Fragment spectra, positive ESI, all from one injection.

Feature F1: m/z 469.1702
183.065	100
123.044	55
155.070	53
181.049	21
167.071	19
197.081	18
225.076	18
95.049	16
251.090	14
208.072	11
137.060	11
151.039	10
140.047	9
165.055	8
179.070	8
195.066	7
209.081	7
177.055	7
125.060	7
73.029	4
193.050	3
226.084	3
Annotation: Composition C22H29O11+; not identified further. It comes off at 1.9 min.
Peak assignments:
m/z 251.090 C13H15O5+
m/z 225.076 C11H13O5+
m/z 209.081 C11H13O4+
m/z 208.072 C11H12O4+•
m/z 197.081 C10H13O4+
m/z 195.066 C10H11O4+
m/z 183.065 C9H11O4+
m/z 181.049 C9H9O4+
m/z 179.070 C10H11O3+
m/z 177.055 C10H9O3+
m/z 167.071 C9H11O3+
m/z 165.055 C9H9O3+
m/z 155.070 C8H11O3+
m/z 151.039 C8H7O3+
m/z 137.060 C8H9O2+
m/z 125.060 C7H9O2+
m/z 123.044 C7H7O2+
m/z 95.049 C6H7O+

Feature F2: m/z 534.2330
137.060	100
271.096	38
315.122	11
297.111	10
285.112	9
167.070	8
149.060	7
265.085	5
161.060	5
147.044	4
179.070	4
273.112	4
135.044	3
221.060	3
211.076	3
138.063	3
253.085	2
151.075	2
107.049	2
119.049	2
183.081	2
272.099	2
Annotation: Likely formula C27H32O10 ([M+NH4]+, ion C27H36NO10+). It comes off at 1.9 min.
Peak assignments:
m/z 315.122 C18H19O5+
m/z 297.111 C18H17O4+
m/z 285.112 C17H17O4+
m/z 271.096 C16H15O4+
m/z 265.085 C17H13O3+
m/z 179.070 C10H11O3+
m/z 167.070 C9H11O3+
m/z 161.060 C10H9O2+
m/z 149.060 C9H9O2+
m/z 147.044 C9H7O2+
m/z 137.060 C8H9O2+
Candidates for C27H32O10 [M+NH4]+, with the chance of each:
0.44 COc1cc(C(O)C(CO)Oc2ccc(C(O)C(CO)c3ccc(O)c(OC)c3)cc2OC)ccc1O
0.06 COc1cc(C(O)C(CO)Oc2ccc(C(O)C(CO)Oc3ccccc3OC)cc2OC)ccc1O
0.50 other

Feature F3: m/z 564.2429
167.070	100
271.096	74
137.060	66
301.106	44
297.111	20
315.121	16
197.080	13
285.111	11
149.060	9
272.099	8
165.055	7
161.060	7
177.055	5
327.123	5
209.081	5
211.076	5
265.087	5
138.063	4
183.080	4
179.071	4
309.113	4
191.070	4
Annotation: Likely formula C28H34O11 ([M+NH4]+, ion C28H38NO11+). It comes off at 1.9 min.
Peak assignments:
m/z 327.123 C19H19O5+
m/z 315.121 C18H19O5+
m/z 301.106 C17H17O5+
m/z 297.111 C18H17O4+
m/z 285.111 C17H17O4+
m/z 271.096 C16H15O4+
m/z 265.087 C17H13O3+
m/z 211.076 C14H11O2+
m/z 209.081 C11H13O4+
m/z 197.080 C10H13O4+
m/z 183.080 C13H11O+
m/z 177.055 C10H9O3+
m/z 167.070 C9H11O3+
m/z 165.055 C9H9O3+
m/z 161.060 C10H9O2+
m/z 149.060 C9H9O2+
m/z 137.060 C8H9O2+

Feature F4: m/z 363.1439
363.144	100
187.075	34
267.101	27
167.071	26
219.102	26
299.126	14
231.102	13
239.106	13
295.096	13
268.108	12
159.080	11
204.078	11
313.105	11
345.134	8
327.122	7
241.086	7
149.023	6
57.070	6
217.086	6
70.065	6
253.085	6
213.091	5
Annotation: Formula only (level 4): C19H22O7, [M+H]+. It comes off at 1.9 min.
Peak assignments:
m/z 363.144 C19H23O7+ (precursor)
m/z 345.134 C19H21O6+ (loss of H2O)
m/z 327.122 C19H19O5+ (loss of 2 H2O)
m/z 299.126 C18H19O4+ (loss of CH2O2 + H2O)
m/z 295.096 C18H15O4+ (loss of CH8O3)
m/z 268.108 C17H16O3+•
m/z 267.101 C17H15O3+ (loss of C2H8O4)
m/z 253.085 C16H13O3+
m/z 241.086 C15H13O3+
m/z 239.106 C16H15O2+
m/z 231.102 C14H15O3+
m/z 219.102 C13H15O3+
m/z 217.086 C13H13O3+
m/z 213.091 C14H13O2+
m/z 204.078 C12H12O3+•
m/z 187.075 C12H11O2+
m/z 167.071 C9H11O3+
m/z 159.080 C11H11O+
m/z 149.023 C8H5O3+
m/z 57.070 C4H9+

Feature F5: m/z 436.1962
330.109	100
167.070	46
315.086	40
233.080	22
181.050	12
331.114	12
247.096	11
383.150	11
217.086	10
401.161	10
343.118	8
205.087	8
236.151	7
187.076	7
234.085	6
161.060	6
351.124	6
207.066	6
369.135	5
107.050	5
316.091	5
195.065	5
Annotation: Likely formula C22H26O8 ([M+NH4]+, ion C22H30NO8+). It comes off at 2.0 min.
Peak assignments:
m/z 401.161 C22H25O7+ (loss of H2O + NH3)
m/z 383.150 C22H23O6+ (loss of 2 H2O + NH3)
m/z 369.135 C21H21O6+ (loss of CH9NO2)
m/z 351.124 C21H19O5+ (loss of CH11NO3)
m/z 343.118 C19H19O6+ (loss of C3H11NO2)
m/z 330.109 C18H18O6+•
m/z 247.096 C14H15O4+
m/z 236.151 C10H22NO5+
m/z 233.080 C13H13O4+
m/z 217.086 C13H13O3+
m/z 207.066 C11H11O4+
m/z 205.087 C12H13O3+
m/z 195.065 C10H11O4+
m/z 187.076 C12H11O2+
m/z 181.050 C9H9O4+
m/z 167.070 C9H11O3+
m/z 161.060 C10H9O2+
m/z 107.050 C7H7O+
Candidates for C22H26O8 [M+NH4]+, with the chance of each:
0.11 syringaresinol, COc1cc(C2OCC3C(c4cc(OC)c(O)c(OC)c4)OCC23)cc(OC)c1O
0.89 other

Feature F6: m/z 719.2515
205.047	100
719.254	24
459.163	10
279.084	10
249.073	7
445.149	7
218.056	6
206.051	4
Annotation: Likely formula C33H44O16 ([M+Na]+, ion C33H44NaO16+). It comes off at 2.0 min.
Peak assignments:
m/z 719.254 C33H44NaO16+ (precursor)
m/z 279.084 C12H16NaO6+
m/z 249.073 C11H14NaO5+
m/z 205.047 C9H10NaO4+
Candidates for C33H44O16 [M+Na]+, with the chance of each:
0.21 COc1cc(C(O)C(CO)Oc2c(OC)cc(C(O)C(CO)Oc3c(OC)cc(C(O)C(O)CO)cc3OC)cc2OC)cc(OC)c1O (in silico)
0.79 other

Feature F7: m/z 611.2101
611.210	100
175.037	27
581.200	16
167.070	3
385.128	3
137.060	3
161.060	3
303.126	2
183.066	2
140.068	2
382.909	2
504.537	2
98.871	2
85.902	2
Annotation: Likely formula C30H36O12 ([M+Na]+, ion C30H36NaO12+). It comes off at 2.0 min.
Peak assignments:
m/z 611.210 C30H36NaO12+ (precursor)
m/z 581.200 C29H34NaO11+ (loss of CH2O)
m/z 183.066 C9H11O4+
m/z 175.037 C8H8NaO3+
m/z 167.070 C9H11O3+
m/z 161.060 C10H9O2+
m/z 137.060 C8H9O2+

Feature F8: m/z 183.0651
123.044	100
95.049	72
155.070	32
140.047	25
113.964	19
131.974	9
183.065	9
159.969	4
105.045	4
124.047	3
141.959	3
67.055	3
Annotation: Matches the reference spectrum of Syringaldehyde. Formula C9H10O4, ion [M+H]+, structure COc1cc(C=O)cc(OC)c1O. It comes off at 2.0 min.
Peak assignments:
m/z 183.065 C9H11O4+ (precursor)
m/z 155.070 C8H11O3+ (loss of CO)
m/z 140.047 C7H8O3+•
m/z 123.044 C7H7O2+ (loss of C2H4O2)
m/z 95.049 C6H7O+ (loss of C3H4O3)
m/z 67.055 C5H7+

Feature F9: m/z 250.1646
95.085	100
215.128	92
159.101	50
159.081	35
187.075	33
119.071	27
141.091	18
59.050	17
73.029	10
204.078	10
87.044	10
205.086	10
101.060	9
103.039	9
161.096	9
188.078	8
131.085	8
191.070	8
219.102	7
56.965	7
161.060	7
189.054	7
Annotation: Likely formula C11H20O5 ([M+NH4]+, ion C11H24NO5+). It comes off at 2.0 min.
Peak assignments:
m/z 215.128 C11H19O4+ (loss of H2O + NH3)
m/z 161.096 C11H13O+ (loss of H11NO4)
m/z 159.101 C8H15O3+ (loss of C3H9NO2)
m/z 141.091 C8H13O2+
m/z 131.085 C10H11+
m/z 119.071 C5H11O3+
m/z 103.039 C4H7O3+
m/z 101.060 C5H9O2+
m/z 95.085 C7H11+
m/z 87.044 C4H7O2+
m/z 73.029 C3H5O2+
m/z 59.050 C3H7O+

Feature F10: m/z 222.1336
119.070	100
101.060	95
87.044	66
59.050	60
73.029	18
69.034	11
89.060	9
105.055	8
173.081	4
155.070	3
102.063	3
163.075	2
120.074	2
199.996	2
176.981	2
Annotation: Likely formula C9H16O5 ([M+NH4]+, ion C9H20NO5+). It comes off at 2.1 min.
Peak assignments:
m/z 119.070 C5H11O3+
m/z 105.055 C4H9O3+
m/z 101.060 C5H9O2+
m/z 89.060 C4H9O2+
m/z 87.044 C4H7O2+
m/z 73.029 C3H5O2+
m/z 69.034 C4H5O+
m/z 59.050 C3H7O+
Candidates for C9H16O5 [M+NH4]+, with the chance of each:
0.15 [(2R)-4-methoxy-4-oxobutan-2-yl] (3R)-3-hydroxybutanoate, COC(=O)CC(C)OC(=O)CC(C)O (in silico)
0.85 other

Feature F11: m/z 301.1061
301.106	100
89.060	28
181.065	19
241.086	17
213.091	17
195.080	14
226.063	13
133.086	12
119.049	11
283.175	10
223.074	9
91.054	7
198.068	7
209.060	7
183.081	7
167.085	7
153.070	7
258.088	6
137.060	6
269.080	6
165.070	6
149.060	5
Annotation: Composition C17H17O5+; not identified further. It comes off at 2.1 min.
Peak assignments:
m/z 301.106 C17H17O5+ (precursor)
m/z 269.080 C16H13O4+ (loss of CH4O)
m/z 258.088 C15H14O4+•
m/z 241.086 C15H13O3+ (loss of C2H4O2)
m/z 226.063 C14H10O3+•
m/z 223.074 C15H11O2+ (loss of C2H6O3)
m/z 213.091 C14H13O2+ (loss of C3H4O3)
m/z 209.060 C14H9O2+ (loss of C3H8O3)
m/z 198.068 C13H10O2+•
m/z 195.080 C14H11O+
m/z 183.081 C13H11O+
m/z 181.065 C13H9O+
m/z 167.085 C13H11+
m/z 165.070 C13H9+
m/z 153.070 C12H9+
m/z 149.060 C9H9O2+
m/z 137.060 C8H9O2+
m/z 119.049 C8H7O+
m/z 91.054 C7H7+

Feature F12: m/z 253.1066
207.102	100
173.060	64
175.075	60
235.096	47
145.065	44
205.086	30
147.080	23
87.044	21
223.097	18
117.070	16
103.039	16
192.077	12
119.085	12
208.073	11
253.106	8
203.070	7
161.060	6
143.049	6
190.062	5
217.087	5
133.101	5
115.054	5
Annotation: Likely formula C13H16O5 ([M+H]+, ion C13H17O5+). It comes off at 2.1 min.
Peak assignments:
m/z 253.106 C13H17O5+ (precursor)
m/z 235.096 C13H15O4+ (loss of H2O)
m/z 223.097 C12H15O4+ (loss of CH2O)
m/z 217.087 C13H13O3+ (loss of 2 H2O)
m/z 208.073 C11H12O4+•
m/z 207.102 C12H15O3+ (loss of CH2O2)
m/z 205.086 C12H13O3+ (loss of CH4O2)
m/z 203.070 C12H11O3+ (loss of CH6O2)
m/z 192.077 C11H12O3+•
m/z 175.075 C11H11O2+ (loss of C2H6O3)
m/z 173.060 C11H9O2+ (loss of C2H8O3)
m/z 161.060 C10H9O2+ (loss of C3H8O3)
m/z 147.080 C10H11O+
m/z 145.065 C10H9O+
m/z 143.049 C10H7O+
m/z 133.101 C10H13+
m/z 119.085 C9H11+
m/z 117.070 C9H9+
m/z 115.054 C9H7+
m/z 103.039 C4H7O3+
m/z 87.044 C4H7O2+
Candidates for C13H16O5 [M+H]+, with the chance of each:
0.13 COc1cc2c(c(OC)c1CO)C(=O)CCC2O (in silico)
0.07 methyl-7,8-dimethoxy-6-(hydroxymethyl)dihydroisocoumarin, COc1c(CO)cc2c(c1OC)C(=O)OC(C)C2
0.05 2,3-bis(hydroxymethyl)-7-hydroxy-6-methoxy-1-tetralone, COc1cc2c(cc1O)C(=O)C(CO)C(CO)C2
0.75 other

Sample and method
Source given for the study: environmental samples
MS platform: Q Exactive
Preparation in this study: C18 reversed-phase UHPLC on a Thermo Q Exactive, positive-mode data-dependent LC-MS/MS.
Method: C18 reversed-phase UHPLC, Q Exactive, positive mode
Dataset: EMP 500 Metabolomics
